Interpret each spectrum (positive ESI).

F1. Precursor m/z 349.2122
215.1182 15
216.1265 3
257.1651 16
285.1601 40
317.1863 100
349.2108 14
C19H29N2O4+; most likely C19H28N2O4 as [M+H]+. No structure assigned. Eluted at 3.1 min.
Peak formulas, by exact mass: 215.1182 C13H15N2O+ (loss of C6H14O3); 257.1651 C16H21N2O+ (loss of C3H8O3); 285.1601 C17H21N2O2+ (loss of C2H8O2); 317.1863 C18H25N2O3+ (loss of CH4O); 349.2108 C19H29N2O4+ (precursor)

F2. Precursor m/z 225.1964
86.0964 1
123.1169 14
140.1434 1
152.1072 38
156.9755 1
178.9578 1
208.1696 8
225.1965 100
C13H25N2O+; most likely C13H24N2O as [M+H]+. No structure assigned. Eluted at 0.5 min.
Ranked candidates for C13H24N2O [M+H]+: 47% C=C(C)C(=O)NC1CC(C)(C)NC(C)(C)C1; 20% 1-(2,2,6,6-tetramethylpiperidin-4-yl)pyrrolidin-2-one, CC1(C)CC(N2CCCC2=O)CC(C)(C)N1; 6% N-(2,2,6,6-tetramethylpiperidin-4-yl)but-2-enamide, CC=CC(=O)NC1CC(C)(C)NC(C)(C)C1; 4% CC1(C)CC(NC(=O)C2CC2)CC(C)(C)N1; 23% not listed
Peak formulas, by exact mass: 123.1169 C9H15+ (loss of C4H10N2O); 152.1072 C9H14NO+ (loss of C4H11N); 208.1696 C13H22NO+ (loss of NH3); 225.1965 C13H25N2O+ (precursor)

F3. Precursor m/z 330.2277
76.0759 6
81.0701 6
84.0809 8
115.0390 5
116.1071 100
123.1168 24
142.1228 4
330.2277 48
C17H32NO5+; most likely C17H31NO5 as [M+H]+. No structure assigned. Eluted at 2.5 min.
Ranked candidates for C17H31NO5 [M+H]+: 9% COCCN1C(C)(C)CC(OC(=O)CCCC(=O)O)CC1(C)C (in silico); 6% COCCN1C(C)(C)CC(OC(=O)CCC(=O)OC)CC1(C)C (in silico); 85% not listed
Peak formulas, by exact mass: 76.0759 C3H10NO+; 81.0701 C6H9+; 84.0809 C5H10N+; 115.0390 C5H7O3+; 116.1071 C6H14NO+; 123.1168 C9H15+; 142.1228 C8H16NO+ (loss of C9H16O4); 330.2277 C17H32NO5+ (precursor)

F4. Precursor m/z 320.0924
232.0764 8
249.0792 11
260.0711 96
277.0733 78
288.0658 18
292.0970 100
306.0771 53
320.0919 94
The ion is C19H14NO4+. Eluted at 3.5 min.
Peak formulas, by exact mass: 232.0764 C16H10NO+ (loss of C3H4O3); 249.0792 C16H11NO2+•; 260.0711 C17H10NO2+ (loss of C2H4O2); 277.0733 C17H11NO3+•; 288.0658 C18H10NO3+ (loss of CH4O); 292.0970 C18H14NO3+ (loss of CO); 306.0771 C18H12NO4+ (loss of CH2); 320.0919 C19H14NO4+ (precursor)

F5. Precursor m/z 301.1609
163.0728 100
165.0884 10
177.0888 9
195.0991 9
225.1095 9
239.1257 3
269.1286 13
C11H21N6O4+; most likely C11H20N6O4 as [M+H]+. No structure assigned. Eluted at 2.8 min.
Ranked candidates: 18% COCNc1nc(N(CO)COC)nc(N(CO)COC)n1 as [M+H-H2O]+; 7% COCNc1nc(NC(C)=O)nc(N(COC)COC)n1 as [M+H]+; 6% COCN(CO)c1nc(NCO)nc(N(COC)COC)n1 as [M+H-H2O]+; 4% COCNc1nc(N(C)COC)nc(N(C=O)COC)n1 as [M+H]+; 65% not listed
Peak formulas, by exact mass: 163.0728 C6H7N6+ (loss of C5H14O4); 165.0884 C6H9N6+ (loss of C5H12O4); 195.0991 C7H11N6O+ (loss of C4H10O3); 225.1095 C8H13N6O2+ (loss of C3H8O2)

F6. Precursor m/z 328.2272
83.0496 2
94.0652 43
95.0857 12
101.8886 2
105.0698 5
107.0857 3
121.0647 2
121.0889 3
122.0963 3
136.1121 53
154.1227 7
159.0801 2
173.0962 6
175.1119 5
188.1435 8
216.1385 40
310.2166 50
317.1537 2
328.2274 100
C21H30NO2+; most likely C21H29NO2 as [M+H]+. No structure assigned. Eluted at 3.3 min.
Peak formulas, by exact mass: 83.0496 C5H7O+; 94.0652 C6H8N+; 95.0857 C7H11+; 105.0698 C8H9+; 107.0857 C8H11+; 122.0963 C8H12N+; 136.1121 C9H14N+ (loss of C12H16O2); 154.1227 C9H16NO+ (loss of C12H14O); 159.0801 C11H11O+ (loss of C10H19NO); 173.0962 C12H13O+ (loss of C9H17NO); 175.1119 C12H15O+ (loss of C9H15NO); 188.1435 C13H18N+ (loss of C8H12O2); 216.1385 C14H18NO+ (loss of C7H12O); 310.2166 C21H28NO+ (loss of H2O); 328.2274 C21H30NO2+ (precursor)

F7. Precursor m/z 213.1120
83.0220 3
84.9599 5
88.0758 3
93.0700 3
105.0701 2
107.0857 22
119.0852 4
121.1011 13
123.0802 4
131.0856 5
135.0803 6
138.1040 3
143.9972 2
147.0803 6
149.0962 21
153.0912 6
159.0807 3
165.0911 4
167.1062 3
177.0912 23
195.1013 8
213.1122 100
C11H17O4+; most likely C11H16O4 as [M+H]+. No structure assigned. Eluted at 2.3 min.
Peak formulas, by exact mass: 93.0700 C7H9+ (loss of C4H8O4); 105.0701 C8H9+ (loss of C3H8O4); 107.0857 C8H11+ (loss of C3H6O4); 119.0852 C9H11+ (loss of C2H6O4); 121.1011 C9H13+ (loss of C2H4O4); 123.0802 C8H11O+ (loss of C3H6O3); 131.0856 C10H11+ (loss of CH6O4); 135.0803 C9H11O+ (loss of C2H6O3); 147.0803 C10H11O+ (loss of CH6O3); 149.0962 C10H13O+ (loss of CH2O2 + H2O); 153.0912 C9H13O2+ (loss of C2H4O2); 159.0807 C11H11O+ (loss of 3 H2O); 165.0911 C10H13O2+ (loss of CH4O2); 167.1062 C10H15O2+ (loss of CH2O2); 177.0912 C11H13O2+ (loss of 2 H2O); 195.1013 C11H15O3+ (loss of H2O); 213.1122 C11H17O4+ (precursor)

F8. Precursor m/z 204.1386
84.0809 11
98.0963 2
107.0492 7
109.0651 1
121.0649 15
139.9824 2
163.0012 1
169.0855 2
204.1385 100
The ion is C13H18NO+. Eluted at 2.3 min.
Peak formulas, by exact mass: 84.0809 C5H10N+ (loss of C8H8O); 98.0963 C6H12N+ (loss of C7H6O); 107.0492 C7H7O+ (loss of C6H11N); 109.0651 C7H9O+ (loss of C6H9N); 121.0649 C8H9O+ (loss of C5H9N); 204.1385 C13H18NO+ (precursor)

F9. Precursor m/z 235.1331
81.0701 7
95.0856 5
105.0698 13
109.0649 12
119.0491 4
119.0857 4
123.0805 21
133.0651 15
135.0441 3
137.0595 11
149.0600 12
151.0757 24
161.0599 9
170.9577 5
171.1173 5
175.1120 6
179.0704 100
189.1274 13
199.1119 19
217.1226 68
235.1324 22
C14H19O3+; most likely C14H18O3 as [M+H]+. No structure assigned. Eluted at 2.9 min.
Peak formulas, by exact mass: 81.0701 C6H9+ (loss of C8H10O3); 95.0856 C7H11+ (loss of C7H8O3); 105.0698 C8H9+ (loss of C6H10O3); 109.0649 C7H9O+ (loss of C7H10O2); 119.0491 C8H7O+ (loss of C6H12O2); 123.0805 C8H11O+ (loss of C6H8O2); 133.0651 C9H9O+ (loss of C5H10O2); 137.0595 C8H9O2+ (loss of C6H10O); 149.0600 C9H9O2+ (loss of C5H10O); 151.0757 C9H11O2+ (loss of C5H8O); 161.0599 C10H9O2+ (loss of C4H10O); 171.1173 C13H15+ (loss of CH2O2 + H2O); 175.1120 C12H15O+ (loss of C2H4O2); 179.0704 C10H11O3+ (loss of C4H8); 189.1274 C13H17O+ (loss of CH2O2); 199.1119 C14H15O+ (loss of 2 H2O); 217.1226 C14H17O2+ (loss of H2O); 235.1324 C14H19O3+ (precursor)

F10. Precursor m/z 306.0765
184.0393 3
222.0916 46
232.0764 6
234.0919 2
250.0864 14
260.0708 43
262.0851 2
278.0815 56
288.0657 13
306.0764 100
The ion is C18H12NO4+. Eluted at 3.5 min.
Peak formulas, by exact mass: 184.0393 C11H6NO2+ (loss of C7H6O2); 222.0916 C15H12NO+ (loss of C3O3); 232.0764 C16H10NO+ (loss of C2H2O3); 250.0864 C16H12NO2+ (loss of C2O2); 260.0708 C17H10NO2+ (loss of CH2O2); 278.0815 C17H12NO3+ (loss of CO); 288.0657 C18H10NO3+ (loss of H2O); 306.0764 C18H12NO4+ (precursor)

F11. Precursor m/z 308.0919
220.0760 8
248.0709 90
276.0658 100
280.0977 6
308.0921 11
The ion is C18H14NO4+. Eluted at 3.8 min.
Peak formulas, by exact mass: 220.0760 C15H10NO+ (loss of C3H4O3); 248.0709 C16H10NO2+ (loss of C2H4O2); 276.0658 C17H10NO3+ (loss of CH4O); 280.0977 C17H14NO3+ (loss of CO); 308.0921 C18H14NO4+ (precursor)

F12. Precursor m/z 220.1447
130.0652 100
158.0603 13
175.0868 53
The ion is C12H18N3O+. Eluted at 2.4 min.
Peak formulas, by exact mass: 130.0652 C9H8N+ (loss of C3H10N2O); 175.0868 C10H11N2O+ (loss of C2H7N)

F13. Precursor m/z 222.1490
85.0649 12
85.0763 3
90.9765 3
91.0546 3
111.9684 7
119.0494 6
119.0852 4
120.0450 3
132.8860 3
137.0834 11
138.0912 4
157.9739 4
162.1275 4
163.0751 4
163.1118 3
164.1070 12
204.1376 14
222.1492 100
The ion is C13H20NO2+. Eluted at 2.9 min.
Peak formulas, by exact mass: 85.0649 C5H9O+ (loss of C8H11NO); 91.0546 C7H7+ (loss of C6H13NO2); 119.0494 C8H7O+ (loss of C5H13NO); 119.0852 C9H11+ (loss of C4H9NO2); 120.0450 C7H6NO+ (loss of C6H14O); 137.0834 C8H11NO+•; 138.0912 C8H12NO+ (loss of C5H8O); 162.1275 C11H16N+ (loss of C2H4O2); 163.0751 C10H11O2+ (loss of C3H9N); 163.1118 C11H15O+ (loss of C2H5NO); 164.1070 C10H14NO+ (loss of C3H6O); 204.1376 C13H18NO+ (loss of H2O); 222.1492 C13H20NO2+ (precursor)

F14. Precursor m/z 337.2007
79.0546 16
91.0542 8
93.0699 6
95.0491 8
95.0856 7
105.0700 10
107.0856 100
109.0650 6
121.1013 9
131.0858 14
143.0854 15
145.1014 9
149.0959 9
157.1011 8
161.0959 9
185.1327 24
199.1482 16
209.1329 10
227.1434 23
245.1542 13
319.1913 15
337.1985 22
The ion is C19H29O5+. Eluted at 3.3 min.
Peak formulas, by exact mass: 79.0546 C6H7+; 91.0542 C7H7+; 93.0699 C7H9+; 95.0491 C6H7O+; 95.0856 C7H11+; 105.0700 C8H9+; 107.0856 C8H11+; 109.0650 C7H9O+; 121.1013 C9H13+; 131.0858 C10H11+; 143.0854 C11H11+ (loss of C8H18O5); 145.1014 C11H13+ (loss of C8H16O5); 149.0959 C10H13O+ (loss of C9H16O4); 157.1011 C12H13+ (loss of C7H16O5); 161.0959 C11H13O+ (loss of C8H16O4); 185.1327 C14H17+ (loss of C5H12O5); 199.1482 C15H19+ (loss of C4H10O5); 209.1329 C16H17+ (loss of C3H12O5); 227.1434 C16H19O+ (loss of C3H10O4); 245.1542 C16H21O2+ (loss of C3H8O3); 319.1913 C19H27O4+ (loss of H2O); 337.1985 C19H29O5+ (precursor)

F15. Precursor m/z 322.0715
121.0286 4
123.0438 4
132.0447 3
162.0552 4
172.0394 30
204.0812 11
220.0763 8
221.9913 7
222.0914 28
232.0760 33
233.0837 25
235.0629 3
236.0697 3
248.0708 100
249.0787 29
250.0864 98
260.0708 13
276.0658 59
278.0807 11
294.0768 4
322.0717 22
C18H12NO5+; most likely C18H11NO5 as [M+H]+. No structure assigned. Eluted at 3.6 min.
Peak formulas, by exact mass: 172.0394 C10H6NO2+ (loss of C8H6O3); 204.0812 C15H10N+ (loss of C3H2O5); 220.0763 C15H10NO+ (loss of C3H2O4); 222.0914 C15H12NO+ (loss of C3O4); 232.0760 C16H10NO+ (loss of C2H2O4); 233.0837 C16H11NO+•; 248.0708 C16H10NO2+ (loss of C2H2O3); 249.0787 C16H11NO2+•; 250.0864 C16H12NO2+ (loss of C2O3); 260.0708 C17H10NO2+ (loss of CH2O3); 276.0658 C17H10NO3+ (loss of CH2O2); 278.0807 C17H12NO3+ (loss of CO2); 322.0717 C18H12NO5+ (precursor)

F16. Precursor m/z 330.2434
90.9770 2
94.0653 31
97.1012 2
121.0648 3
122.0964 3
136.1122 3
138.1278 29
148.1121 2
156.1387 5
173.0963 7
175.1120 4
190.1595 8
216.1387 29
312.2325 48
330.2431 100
C21H32NO2+; most likely C21H31NO2 as [M+H]+. No structure assigned. Eluted at 3.4 min.
Peak formulas, by exact mass: 94.0653 C6H8N+; 97.1012 C7H13+; 121.0648 C8H9O+; 122.0964 C8H12N+; 136.1122 C9H14N+ (loss of C12H18O2); 138.1278 C9H16N+ (loss of C12H16O2); 156.1387 C9H18NO+ (loss of C12H14O); 173.0963 C12H13O+ (loss of C9H19NO); 175.1120 C12H15O+ (loss of C9H17NO); 190.1595 C13H20N+ (loss of C8H12O2); 216.1387 C14H18NO+ (loss of C7H14O); 312.2325 C21H30NO+ (loss of H2O); 330.2431 C21H32NO2+ (precursor)

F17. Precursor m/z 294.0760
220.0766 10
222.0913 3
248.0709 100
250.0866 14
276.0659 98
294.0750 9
C17H12NO4+; most likely C17H11NO4 as [M+H]+. No structure assigned. Eluted at 3.3 min.
Ranked candidates for C17H11NO4 [M+H]+: 6% 2-[(3,4-dioxonaphthalen-1-yl)amino]benzoic acid, O=C1C=C(Nc2ccccc2C(=O)O)c2ccccc2C1=O; 4% 3-phenylquinoline-2,4-dicarboxylic acid, O=C(O)c1nc2ccccc2c(C(=O)O)c1-c1ccccc1; 4% 1-hydroxy-4-oxo-3-phenyliminonaphthalene-2-carboxylic acid, O=C(O)C1=C(O)c2ccccc2C(=O)C1=Nc1ccccc1; 3% 2-[(1,4-dioxonaphthalen-2-yl)amino]benzoic acid, O=C(O)c1ccccc1NC1=CC(=O)c2ccccc2C1=O; 83% not listed
Peak formulas, by exact mass: 220.0766 C15H10NO+ (loss of C2H2O3); 248.0709 C16H10NO2+ (loss of CH2O2); 250.0866 C16H12NO2+ (loss of CO2); 276.0659 C17H10NO3+ (loss of H2O); 294.0750 C17H12NO4+ (precursor)

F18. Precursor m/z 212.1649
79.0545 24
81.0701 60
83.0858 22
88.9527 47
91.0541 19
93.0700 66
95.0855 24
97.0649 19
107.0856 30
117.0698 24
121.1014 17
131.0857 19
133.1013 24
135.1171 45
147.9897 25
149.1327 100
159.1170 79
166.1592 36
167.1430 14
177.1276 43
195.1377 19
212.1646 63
The ion is C12H22NO2+. Eluted at 3.4 min.
Peak formulas, by exact mass: 79.0545 C6H7+ (loss of C6H15NO2); 81.0701 C6H9+ (loss of C6H13NO2); 83.0858 C6H11+ (loss of C6H11NO2); 91.0541 C7H7+ (loss of C5H15NO2); 93.0700 C7H9+ (loss of C5H13NO2); 95.0855 C7H11+ (loss of C5H11NO2); 97.0649 C6H9O+ (loss of C6H13NO); 107.0856 C8H11+ (loss of C4H11NO2); 117.0698 C9H9+ (loss of C3H13NO2); 121.1014 C9H13+ (loss of C3H9NO2); 131.0857 C10H11+ (loss of C2H11NO2); 133.1013 C10H13+ (loss of C2H9NO2); 135.1171 C10H15+ (loss of C2H7NO2); 149.1327 C11H17+ (loss of CH5NO2); 159.1170 C12H15+ (loss of 2 H2O + NH3); 166.1592 C11H20N+ (loss of CH2O2); 167.1430 C11H19O+ (loss of CH3NO); 177.1276 C12H17O+ (loss of H2O + NH3); 195.1377 C12H19O2+ (loss of NH3); 212.1646 C12H22NO2+ (precursor)

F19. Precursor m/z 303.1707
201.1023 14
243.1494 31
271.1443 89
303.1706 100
C17H23N2O3+; most likely C17H22N2O3 as [M+H]+. No structure assigned. Eluted at 2.7 min.
Peak formulas, by exact mass: 201.1023 C12H13N2O+ (loss of C5H10O2); 243.1494 C15H19N2O+ (loss of C2H4O2); 271.1443 C16H19N2O2+ (loss of CH4O); 303.1706 C17H23N2O3+ (precursor)

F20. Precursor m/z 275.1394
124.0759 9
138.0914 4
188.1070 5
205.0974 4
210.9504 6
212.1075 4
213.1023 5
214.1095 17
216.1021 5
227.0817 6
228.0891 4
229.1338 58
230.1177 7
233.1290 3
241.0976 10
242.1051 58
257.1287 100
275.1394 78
C15H19N2O3+; most likely C15H18N2O3 as [M+H]+. No structure assigned. Eluted at 3.0 min.
Peak formulas, by exact mass: 124.0759 C7H10NO+ (loss of C8H9NO2); 188.1070 C12H14NO+ (loss of C3H5NO2); 213.1023 C13H13N2O+ (loss of C2H6O2); 214.1095 C13H14N2O+•; 216.1021 C13H14NO2+ (loss of C2H5NO); 227.0817 C13H11N2O2+ (loss of C2H8O); 229.1338 C14H17N2O+ (loss of CH2O2); 230.1177 C14H16NO2+ (loss of CH3NO); 241.0976 C14H13N2O2+ (loss of CH6O); 242.1051 C14H14N2O2+•; 257.1287 C15H17N2O2+ (loss of H2O); 275.1394 C15H19N2O3+ (precursor)

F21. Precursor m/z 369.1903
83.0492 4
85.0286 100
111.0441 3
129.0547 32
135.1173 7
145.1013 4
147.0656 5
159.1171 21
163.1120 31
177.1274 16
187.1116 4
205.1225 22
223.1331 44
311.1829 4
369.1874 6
C19H29O7+; most likely C19H28O7 as [M+H]+. No structure assigned. Eluted at 2.9 min.
Peak formulas, by exact mass: 85.0286 C4H5O2+; 129.0547 C6H9O3+; 135.1173 C10H15+; 145.1013 C11H13+; 147.0656 C6H11O4+; 159.1171 C12H15+; 163.1120 C11H15O+; 177.1274 C12H17O+ (loss of C7H12O6); 205.1225 C13H17O2+ (loss of C6H12O5); 223.1331 C13H19O3+ (loss of C6H10O4); 369.1874 C19H29O7+ (precursor)

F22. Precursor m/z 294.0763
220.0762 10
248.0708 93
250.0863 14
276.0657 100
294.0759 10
C17H12NO4+; most likely C17H11NO4 as [M+H]+. No structure assigned. Eluted at 3.8 min.
Ranked candidates for C17H11NO4 [M+H]+: 6% 2-[(3,4-dioxonaphthalen-1-yl)amino]benzoic acid, O=C1C=C(Nc2ccccc2C(=O)O)c2ccccc2C1=O; 4% 3-phenylquinoline-2,4-dicarboxylic acid, O=C(O)c1nc2ccccc2c(C(=O)O)c1-c1ccccc1; 4% 1-hydroxy-4-oxo-3-phenyliminonaphthalene-2-carboxylic acid, O=C(O)C1=C(O)c2ccccc2C(=O)C1=Nc1ccccc1; 3% 2-[(1,4-dioxonaphthalen-2-yl)amino]benzoic acid, O=C(O)c1ccccc1NC1=CC(=O)c2ccccc2C1=O; 83% not listed
Peak formulas, by exact mass: 220.0762 C15H10NO+ (loss of C2H2O3); 248.0708 C16H10NO2+ (loss of CH2O2); 250.0863 C16H12NO2+ (loss of CO2); 276.0657 C17H10NO3+ (loss of H2O); 294.0759 C17H12NO4+ (precursor)

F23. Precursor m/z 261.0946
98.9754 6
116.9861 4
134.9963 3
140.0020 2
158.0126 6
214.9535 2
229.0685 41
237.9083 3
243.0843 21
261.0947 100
C9H18NaO7+; most likely C9H18O7 as [M+Na]+. No structure assigned. Eluted at 0.4 min.
Peak formulas, by exact mass: 229.0685 C8H14NaO6+ (loss of CH4O); 243.0843 C9H16NaO6+ (loss of H2O); 261.0947 C9H18NaO7+ (precursor)

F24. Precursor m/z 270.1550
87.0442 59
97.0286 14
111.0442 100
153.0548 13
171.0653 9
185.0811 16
Best ion formula, uncertain: C10H24NO7+. Eluted at 0.8 min.
Peak formulas, by exact mass: 87.0442 C4H7O2+ (loss of C6H17NO5); 97.0286 C5H5O2+ (loss of C5H19NO5); 111.0442 C6H7O2+ (loss of C4H17NO5); 153.0548 C8H9O3+ (loss of C2H15NO4); 171.0653 C8H11O4+ (loss of C2H13NO3); 185.0811 C9H13O4+ (loss of CH11NO3)

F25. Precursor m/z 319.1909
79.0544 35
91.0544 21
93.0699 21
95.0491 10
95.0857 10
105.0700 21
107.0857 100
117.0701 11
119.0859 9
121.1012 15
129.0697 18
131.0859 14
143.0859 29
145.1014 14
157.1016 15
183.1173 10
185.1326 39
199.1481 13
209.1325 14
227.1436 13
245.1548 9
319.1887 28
The ion is C19H27O4+. Eluted at 3.2 min.
Peak formulas, by exact mass: 79.0544 C6H7+; 91.0544 C7H7+; 93.0699 C7H9+; 95.0491 C6H7O+; 95.0857 C7H11+; 105.0700 C8H9+; 107.0857 C8H11+; 117.0701 C9H9+; 119.0859 C9H11+; 121.1012 C9H13+ (loss of C10H14O4); 129.0697 C10H9+ (loss of C9H18O4); 131.0859 C10H11+ (loss of C9H16O4); 143.0859 C11H11+ (loss of C8H16O4); 145.1014 C11H13+ (loss of C8H14O4); 157.1016 C12H13+ (loss of C7H14O4); 183.1173 C14H15+ (loss of C5H12O4); 185.1326 C14H17+ (loss of C5H10O4); 199.1481 C15H19+ (loss of C4H8O4); 209.1325 C16H17+ (loss of C3H10O4); 227.1436 C16H19O+ (loss of C3H8O3); 245.1548 C16H21O2+ (loss of C3H6O2); 319.1887 C19H27O4+ (precursor)

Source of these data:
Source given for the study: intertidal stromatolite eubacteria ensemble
Mass spectrometer: Q Exactive
Preparation in this study: Stromatolite extracts and Combiflash C18 fractions analysed by LC-MS/MS on a Q Exactive.
This injection: setting: intertidal pool
Study: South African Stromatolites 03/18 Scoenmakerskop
